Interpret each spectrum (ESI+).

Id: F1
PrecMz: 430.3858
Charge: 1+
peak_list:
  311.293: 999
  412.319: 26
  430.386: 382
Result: Composition C25H52NO4+; not identified further. Confidence 0.99. RT 1478 s.
Peak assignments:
430.386 = precursor
311.293 = C20H39O2+
Ranked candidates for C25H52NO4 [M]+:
bis(2-hydroxyethyl)-methyl-(2-octadecanoyloxyethyl)azanium, CCCCCCCCCCCCCCCCCC(=O)OCC[N+](C)(CCO)CCO: 19%
not listed: 81%

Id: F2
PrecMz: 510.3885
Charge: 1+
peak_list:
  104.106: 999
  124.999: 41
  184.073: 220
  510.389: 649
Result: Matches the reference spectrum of LPC O-18:0: C26H56NO6P, ion [M+H]+. Compound class: ether lysophosphatidylcholine. RT 1554 s.
Peak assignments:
510.389 = precursor
184.073 = C5H15NO4P+
124.999 = C2H6O4P+
104.106 = C5H14NO+

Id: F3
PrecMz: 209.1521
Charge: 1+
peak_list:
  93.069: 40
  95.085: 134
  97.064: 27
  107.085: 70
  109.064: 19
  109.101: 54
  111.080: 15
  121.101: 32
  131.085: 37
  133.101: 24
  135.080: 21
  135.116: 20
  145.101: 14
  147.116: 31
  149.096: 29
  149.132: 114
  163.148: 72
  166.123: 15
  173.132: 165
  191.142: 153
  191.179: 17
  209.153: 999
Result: Composition C13H21O2+; not identified further. Confidence 1.00. RT 1592 s.
Peak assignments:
209.153 = precursor
191.142 = C13H19O+ (H2O lost)
173.132 = C13H17+ (2 H2O lost)
163.148 = C12H19+ (CH2O2 lost)
149.132 = C11H17+ (C2H4O2 lost)
149.096 = C10H13O+ (C3H8O lost)
147.116 = C11H15+ (C2H6O2 lost)
145.101 = C11H13+ (C2H8O2 lost)
135.116 = C10H15+ (C3H6O2 lost)
135.080 = C9H11O+ (C4H10O lost)
133.101 = C10H13+ (C3H8O2 lost)
131.085 = C10H11+ (C3H10O2 lost)
121.101 = C9H13+ (C4H8O2 lost)
111.080 = C7H11O+ (C6H10O lost)
109.101 = C8H13+
109.064 = C7H9O+
107.085 = C8H11+
97.064 = C6H9O+
95.085 = C7H11+
93.069 = C7H9+

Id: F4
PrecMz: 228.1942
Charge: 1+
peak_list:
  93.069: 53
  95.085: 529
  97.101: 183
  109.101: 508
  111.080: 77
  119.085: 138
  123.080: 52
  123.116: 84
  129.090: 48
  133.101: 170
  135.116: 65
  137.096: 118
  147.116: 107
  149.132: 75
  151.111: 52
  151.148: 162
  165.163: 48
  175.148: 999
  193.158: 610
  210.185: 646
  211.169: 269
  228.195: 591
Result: Composition C13H26NO2+; not identified further. Class: Fatty Acyls. Confidence 1.00. RT 1599 s.
Peak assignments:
228.195 = precursor
211.169 = C13H23O2+ (NH3 lost)
210.185 = C13H24NO+ (H2O lost)
193.158 = C13H21O+ (H2O + NH3 lost)
175.148 = C13H19+ (2 H2O + NH3 lost)
165.163 = C12H21+ (CH5NO2 lost)
151.148 = C11H19+ (C2H7NO2 lost)
151.111 = C10H15O+ (C3H11NO lost)
149.132 = C11H17+ (C2H9NO2 lost)
147.116 = C11H15+ (C2H11NO2 lost)
135.116 = C10H15+ (C3H11NO2 lost)
133.101 = C10H13+ (C3H13NO2 lost)
129.090 = C7H13O2+ (C6H13N lost)
123.116 = C9H15+
123.080 = C8H11O+
119.085 = C9H11+
111.080 = C7H11O+
109.101 = C8H13+
97.101 = C7H13+
95.085 = C7H11+
93.069 = C7H9+

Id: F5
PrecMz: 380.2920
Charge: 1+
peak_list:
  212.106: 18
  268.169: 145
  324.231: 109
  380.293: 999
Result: C26H38NO+; most likely C26H37NO as [M+H]+. No structure assigned. Confidence 0.92. RT 1633 s.
Peak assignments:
380.293 = precursor
324.231 = C22H30NO+ (C4H8 lost)
268.169 = C18H22NO+
212.106 = C14H14NO+
Ranked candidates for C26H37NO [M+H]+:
2-phenyl-N-(2,4,6-tritert-butylphenyl)acetamide, CC(C)(C)c1cc(C(C)(C)C)c(NC(=O)Cc2ccccc2)c(C(C)(C)C)c1: 22%
Cc1ccc(C(=O)Nc2c(C(C)(C)C)cc(C(C)(C)C)cc2C(C)(C)C)cc1 (in silico): 4%
not listed: 74%

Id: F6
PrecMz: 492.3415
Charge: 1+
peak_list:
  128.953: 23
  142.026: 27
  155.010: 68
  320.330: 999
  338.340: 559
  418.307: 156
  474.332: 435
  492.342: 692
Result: Lipid LPE O-20:2 (C25H50NO6P, [M+H]+); chains and positions are not fixed. Confidence 0.91. RT 1640 s.
Peak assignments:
492.342 = precursor
474.332 = C25H49NO5P+ (H2O lost)
418.307 = C22H45NO4P+ (C3H6O2 lost)
338.340 = C22H44NO+
320.330 = C22H42N+
155.010 = C3H8O5P+

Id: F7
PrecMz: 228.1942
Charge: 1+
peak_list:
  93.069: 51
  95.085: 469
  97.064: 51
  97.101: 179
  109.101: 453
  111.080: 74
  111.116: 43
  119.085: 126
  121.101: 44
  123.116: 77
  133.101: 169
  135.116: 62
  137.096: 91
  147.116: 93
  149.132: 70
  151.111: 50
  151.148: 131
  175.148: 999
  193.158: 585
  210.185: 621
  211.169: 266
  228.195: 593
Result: Composition C13H26NO2+; not identified further. Class: Fatty Acyls. Confidence 1.00. RT 1677 s.
Peak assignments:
228.195 = precursor
211.169 = C13H23O2+ (NH3 lost)
210.185 = C13H24NO+ (H2O lost)
193.158 = C13H21O+ (H2O + NH3 lost)
175.148 = C13H19+ (2 H2O + NH3 lost)
151.148 = C11H19+ (C2H7NO2 lost)
151.111 = C10H15O+ (C3H11NO lost)
149.132 = C11H17+ (C2H9NO2 lost)
147.116 = C11H15+ (C2H11NO2 lost)
135.116 = C10H15+ (C3H11NO2 lost)
133.101 = C10H13+ (C3H13NO2 lost)
123.116 = C9H15+
121.101 = C9H13+
119.085 = C9H11+
111.116 = C8H15+
111.080 = C7H11O+
109.101 = C8H13+
97.101 = C7H13+
97.064 = C6H9O+
95.085 = C7H11+
93.069 = C7H9+

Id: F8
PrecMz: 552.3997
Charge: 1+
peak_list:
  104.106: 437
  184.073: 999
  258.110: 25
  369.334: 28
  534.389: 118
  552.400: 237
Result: lysophosphatidylcholine; LPC 20:0; C28H58NO7P; [M+H]+. Branching and the place of the chain on the backbone are not determined. RT 1735 s.
Peak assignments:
552.400 = precursor
534.389 = C28H57NO6P+ (H2O lost)
184.073 = C5H15NO4P+
104.106 = C5H14NO+

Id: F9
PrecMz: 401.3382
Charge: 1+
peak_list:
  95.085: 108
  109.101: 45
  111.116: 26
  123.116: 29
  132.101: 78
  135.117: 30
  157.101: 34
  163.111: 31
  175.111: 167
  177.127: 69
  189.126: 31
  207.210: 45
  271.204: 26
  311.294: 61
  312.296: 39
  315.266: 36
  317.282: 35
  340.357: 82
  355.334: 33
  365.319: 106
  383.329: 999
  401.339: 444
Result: Composition C27H45O2+; not identified further. Class: Steroids and steroid derivatives. Confidence 1.00. RT 1754 s.
Peak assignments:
401.339 = precursor
383.329 = C27H43O+ (H2O lost)
365.319 = C27H41+ (2 H2O lost)
311.294 = C20H39O2+ (C7H6 lost)
207.210 = C15H27+
177.127 = C12H17O+
175.111 = C12H15O+
109.101 = C8H13+
95.085 = C7H11+

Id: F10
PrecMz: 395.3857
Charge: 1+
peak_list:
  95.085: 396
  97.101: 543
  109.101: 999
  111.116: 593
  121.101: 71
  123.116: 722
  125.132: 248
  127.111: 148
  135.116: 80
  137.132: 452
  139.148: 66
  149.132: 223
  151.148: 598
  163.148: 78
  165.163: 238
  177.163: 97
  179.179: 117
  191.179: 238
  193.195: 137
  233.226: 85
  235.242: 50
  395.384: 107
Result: C26H51O2+; most likely C26H50O2 as [M+H]+. No structure assigned. Confidence 0.80. RT 1777 s.
Peak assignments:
395.384 = precursor
235.242 = C17H31+
193.195 = C14H25+
191.179 = C14H23+
179.179 = C13H23+
177.163 = C13H21+
165.163 = C12H21+
163.148 = C12H19+
151.148 = C11H19+
149.132 = C11H17+
139.148 = C10H19+
137.132 = C10H17+
135.116 = C10H15+
127.111 = C8H15O+
125.132 = C9H17+
123.116 = C9H15+
121.101 = C9H13+
111.116 = C8H15+
109.101 = C8H13+
97.101 = C7H13+
95.085 = C7H11+

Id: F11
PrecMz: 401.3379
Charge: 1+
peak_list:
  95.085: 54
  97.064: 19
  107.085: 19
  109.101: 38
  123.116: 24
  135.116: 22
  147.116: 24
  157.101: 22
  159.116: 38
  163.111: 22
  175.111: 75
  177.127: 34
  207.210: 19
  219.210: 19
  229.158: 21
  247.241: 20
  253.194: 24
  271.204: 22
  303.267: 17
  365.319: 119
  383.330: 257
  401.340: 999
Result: Composition C27H45O2+; not identified further. Class: Steroids and steroid derivatives. Confidence 1.00. RT 1876 s.
Peak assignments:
401.340 = precursor
383.330 = C27H43O+ (H2O lost)
365.319 = C27H41+ (2 H2O lost)
303.267 = C21H35O+ (C6H10O lost)
271.204 = C19H27O+
247.241 = C18H31+
229.158 = C16H21O+
219.210 = C16H27+
207.210 = C15H27+
177.127 = C12H17O+
175.111 = C12H15O+
163.111 = C11H15O+
159.116 = C12H15+
157.101 = C12H13+
147.116 = C11H15+
135.116 = C10H15+
123.116 = C9H15+
109.101 = C8H13+
107.085 = C8H11+
97.064 = C6H9O+
95.085 = C7H11+

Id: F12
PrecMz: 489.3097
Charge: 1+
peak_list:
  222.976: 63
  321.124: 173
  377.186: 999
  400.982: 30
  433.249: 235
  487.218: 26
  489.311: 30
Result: C29H46O4P+; most likely C29H45O4P as [M+H]+. No structure assigned. Confidence 0.92. RT 1908 s.
Peak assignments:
489.311 = precursor
433.249 = C25H38O4P+ (C4H8 lost)
377.186 = C21H30O4P+
321.124 = C17H22O4P+
Ranked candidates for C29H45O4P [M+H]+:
bis(2,4-ditert-butylphenyl) methyl phosphate, COP(=O)(Oc1ccc(C(C)(C)C)cc1C(C)(C)C)Oc1ccc(C(C)(C)C)cc1C(C)(C)C: 37%
not listed: 63%

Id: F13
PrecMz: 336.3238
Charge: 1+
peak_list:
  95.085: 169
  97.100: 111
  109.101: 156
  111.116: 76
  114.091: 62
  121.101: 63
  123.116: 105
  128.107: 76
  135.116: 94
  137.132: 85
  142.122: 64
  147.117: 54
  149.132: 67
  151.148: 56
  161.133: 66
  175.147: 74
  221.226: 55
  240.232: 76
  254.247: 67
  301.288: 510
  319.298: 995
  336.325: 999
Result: Composition C22H42NO+; not identified further. Confidence 0.99. RT 1934 s.
Peak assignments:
336.325 = precursor
319.298 = C22H39O+ (NH3 lost)
301.288 = C22H37+ (H2O + NH3 lost)
254.247 = C16H32NO+ (C6H10 lost)
240.232 = C15H30NO+ (C7H12 lost)
221.226 = C16H29+
175.147 = C13H19+
161.133 = C12H17+
151.148 = C11H19+
149.132 = C11H17+
147.117 = C11H15+
142.122 = C8H16NO+
137.132 = C10H17+
135.116 = C10H15+
128.107 = C7H14NO+
123.116 = C9H15+
121.101 = C9H13+
114.091 = C6H12NO+
111.116 = C8H15+
109.101 = C8H13+
97.100 = C7H13+
95.085 = C7H11+

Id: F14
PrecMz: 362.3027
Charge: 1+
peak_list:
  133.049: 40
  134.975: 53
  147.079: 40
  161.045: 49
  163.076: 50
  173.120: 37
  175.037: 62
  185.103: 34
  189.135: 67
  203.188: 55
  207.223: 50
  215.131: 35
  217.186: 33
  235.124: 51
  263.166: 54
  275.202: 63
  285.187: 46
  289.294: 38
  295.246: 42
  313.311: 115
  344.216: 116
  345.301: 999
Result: Composition C23H40NO2+; not identified further. Confidence 0.91. RT 2050 s.
Peak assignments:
345.301 = C23H39NO+•

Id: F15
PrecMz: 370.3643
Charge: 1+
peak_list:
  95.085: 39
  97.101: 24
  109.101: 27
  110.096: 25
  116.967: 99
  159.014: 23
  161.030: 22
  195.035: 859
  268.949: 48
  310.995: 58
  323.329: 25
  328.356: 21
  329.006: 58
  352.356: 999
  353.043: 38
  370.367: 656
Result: C23H48NO2+; most likely C23H47NO2 as [M+H]+. No structure assigned. Confidence 0.95. RT 2171 s.
Peak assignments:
370.367 = precursor
352.356 = C23H46NO+ (H2O lost)

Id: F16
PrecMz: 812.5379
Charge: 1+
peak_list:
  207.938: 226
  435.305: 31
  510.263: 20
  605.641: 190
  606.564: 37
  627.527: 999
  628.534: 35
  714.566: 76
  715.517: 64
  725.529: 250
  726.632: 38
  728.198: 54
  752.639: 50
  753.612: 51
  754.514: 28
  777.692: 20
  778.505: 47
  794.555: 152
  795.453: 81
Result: Composition C44H79NO10P+; not identified further. Class: Glycerophospholipids. Confidence 0.97. RT 2212 s.
Peak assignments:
714.566 = C44H76NO6+ (H3PO4 lost)

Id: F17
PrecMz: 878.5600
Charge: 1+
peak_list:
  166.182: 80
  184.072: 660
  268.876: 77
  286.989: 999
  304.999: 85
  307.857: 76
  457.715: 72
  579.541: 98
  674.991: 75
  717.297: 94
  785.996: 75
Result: Fragments are those of a phosphatidylcholine. Mass fits PC 44:12, C52H80NO8P, as [M+H]+. Only the total of carbons and double bonds is known. RT 2689 s.
Peak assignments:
184.072 = C5H15NO4P+

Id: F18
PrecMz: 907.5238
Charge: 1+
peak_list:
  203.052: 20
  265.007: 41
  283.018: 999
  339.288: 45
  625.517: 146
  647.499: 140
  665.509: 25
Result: C47H81NaO13P+; most likely C47H81O13P as [M+Na]+. No structure assigned. Class: Glycerophospholipids. Confidence 0.98. RT 2725 s.
Peak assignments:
339.288 = C21H39O3+
283.018 = C6H13NaO9P+
265.007 = C6H11NaO8P+

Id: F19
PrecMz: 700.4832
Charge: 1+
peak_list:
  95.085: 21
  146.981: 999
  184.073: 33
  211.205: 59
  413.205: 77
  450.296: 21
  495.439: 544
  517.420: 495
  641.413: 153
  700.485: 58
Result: PC 28:0, C36H72NO8P, [M+Na]+ (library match). (phosphatidylcholine). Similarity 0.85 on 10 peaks. RT 2727 s.
Peak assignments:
700.485 = precursor
517.420 = C31H58NaO4+
450.296 = C22H45NO6P+
413.205 = C19H35NaO6P+
211.205 = C14H27O+
146.981 = C2H5NaO4P+
95.085 = C7H11+

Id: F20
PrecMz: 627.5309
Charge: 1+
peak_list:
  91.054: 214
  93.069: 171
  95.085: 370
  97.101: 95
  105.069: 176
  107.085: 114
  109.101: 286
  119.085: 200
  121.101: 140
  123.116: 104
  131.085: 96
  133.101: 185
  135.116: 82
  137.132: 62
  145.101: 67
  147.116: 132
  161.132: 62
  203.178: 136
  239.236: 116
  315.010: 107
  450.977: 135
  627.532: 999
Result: C41H71O4+; most likely C41H72O5 as [M+H-H2O]+. No structure assigned. Class: Glycerolipids. Confidence 0.96. RT 2930 s.
Peak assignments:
627.532 = precursor
239.236 = C16H31O+
203.178 = C15H23+
161.132 = C12H17+
147.116 = C11H15+
145.101 = C11H13+
137.132 = C10H17+
135.116 = C10H15+
133.101 = C10H13+
131.085 = C10H11+
123.116 = C9H15+
121.101 = C9H13+
119.085 = C9H11+
109.101 = C8H13+
107.085 = C8H11+
105.069 = C8H9+
97.101 = C7H13+
95.085 = C7H11+
93.069 = C7H9+
91.054 = C7H7+

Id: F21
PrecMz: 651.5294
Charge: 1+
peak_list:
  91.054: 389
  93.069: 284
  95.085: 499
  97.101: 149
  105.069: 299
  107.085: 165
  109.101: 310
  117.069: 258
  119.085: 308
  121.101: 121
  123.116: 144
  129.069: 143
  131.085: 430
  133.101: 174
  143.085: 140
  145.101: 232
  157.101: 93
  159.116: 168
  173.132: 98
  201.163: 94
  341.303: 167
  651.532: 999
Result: Composition C43H71O4+; not identified further. Class: Glycerolipids. Confidence 0.97. RT 2966 s.
Peak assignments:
651.532 = precursor
341.303 = C21H41O3+
201.163 = C15H21+
173.132 = C13H17+
159.116 = C12H15+
157.101 = C12H13+
145.101 = C11H13+
143.085 = C11H11+
133.101 = C10H13+
131.085 = C10H11+
129.069 = C10H9+
123.116 = C9H15+
121.101 = C9H13+
119.085 = C9H11+
117.069 = C9H9+
109.101 = C8H13+
107.085 = C8H11+
105.069 = C8H9+
97.101 = C7H13+
95.085 = C7H11+
93.069 = C7H9+
91.054 = C7H7+

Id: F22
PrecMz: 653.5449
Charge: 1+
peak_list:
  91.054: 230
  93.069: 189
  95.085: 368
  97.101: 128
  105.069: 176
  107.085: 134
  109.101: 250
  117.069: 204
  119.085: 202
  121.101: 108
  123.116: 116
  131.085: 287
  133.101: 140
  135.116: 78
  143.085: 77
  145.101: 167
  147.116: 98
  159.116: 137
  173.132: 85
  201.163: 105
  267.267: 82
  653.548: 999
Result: Composition C43H73O4+; not identified further. Class: Glycerolipids. Confidence 0.98. RT 3036 s.
Peak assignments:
653.548 = precursor
267.267 = C18H35O+
201.163 = C15H21+
173.132 = C13H17+
159.116 = C12H15+
147.116 = C11H15+
145.101 = C11H13+
143.085 = C11H11+
135.116 = C10H15+
133.101 = C10H13+
131.085 = C10H11+
123.116 = C9H15+
121.101 = C9H13+
119.085 = C9H11+
117.069 = C9H9+
109.101 = C8H13+
107.085 = C8H11+
105.069 = C8H9+
97.101 = C7H13+
95.085 = C7H11+
93.069 = C7H9+
91.054 = C7H7+

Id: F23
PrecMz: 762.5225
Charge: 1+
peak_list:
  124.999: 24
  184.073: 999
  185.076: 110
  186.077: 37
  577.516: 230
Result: C40H77NO10P+; most likely C40H76NO10P as [M+H]+. No structure assigned. Class: Glycerophospholipids. Confidence 1.00. RT 3061 s.
Peak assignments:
577.516 = C37H69O4+
184.073 = C5H15NO4P+

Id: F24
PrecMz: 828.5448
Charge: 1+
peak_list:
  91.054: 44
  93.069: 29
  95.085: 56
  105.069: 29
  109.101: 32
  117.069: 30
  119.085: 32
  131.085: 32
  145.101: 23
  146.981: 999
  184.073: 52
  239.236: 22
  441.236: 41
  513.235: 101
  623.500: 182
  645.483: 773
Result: Lipid PC 38:6 (C46H80NO8P, [M+Na]+); chains and positions are not fixed. Confidence 0.92. RT 3128 s.
Peak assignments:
513.235 = C27H39NaO6P+
441.236 = C21H39NaO6P+
146.981 = C2H5NaO4P+
95.085 = C7H11+
91.054 = C7H7+

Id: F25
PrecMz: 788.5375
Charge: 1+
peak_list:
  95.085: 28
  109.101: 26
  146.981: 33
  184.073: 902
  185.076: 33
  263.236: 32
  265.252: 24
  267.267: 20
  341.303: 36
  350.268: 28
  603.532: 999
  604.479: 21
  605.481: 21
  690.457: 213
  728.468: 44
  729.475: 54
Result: C42H79NO10P+; most likely C42H78NO10P as [M+H]+. No structure assigned. Class: Glycerophospholipids. Confidence 0.99. RT 3148 s.
Peak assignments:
690.457 = C40H67O7P+•
603.532 = C39H71O4+
184.073 = C5H15NO4P+

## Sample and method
Organism: Homo sapiens
MS platform: LTQ Orbitrap Velos
Preparation in this study: MPLEx chloroform/methanol extraction; lipid (organic) phase dried and analysed by LC-MS/MS in positive mode on an LTQ Orbitrap Velos.
This injection: treatment: MERS-CoV expressing RFP infection; time: 0 hours; method: lipidomics, positive mode; material: Calu-3 2B4 cells
Project: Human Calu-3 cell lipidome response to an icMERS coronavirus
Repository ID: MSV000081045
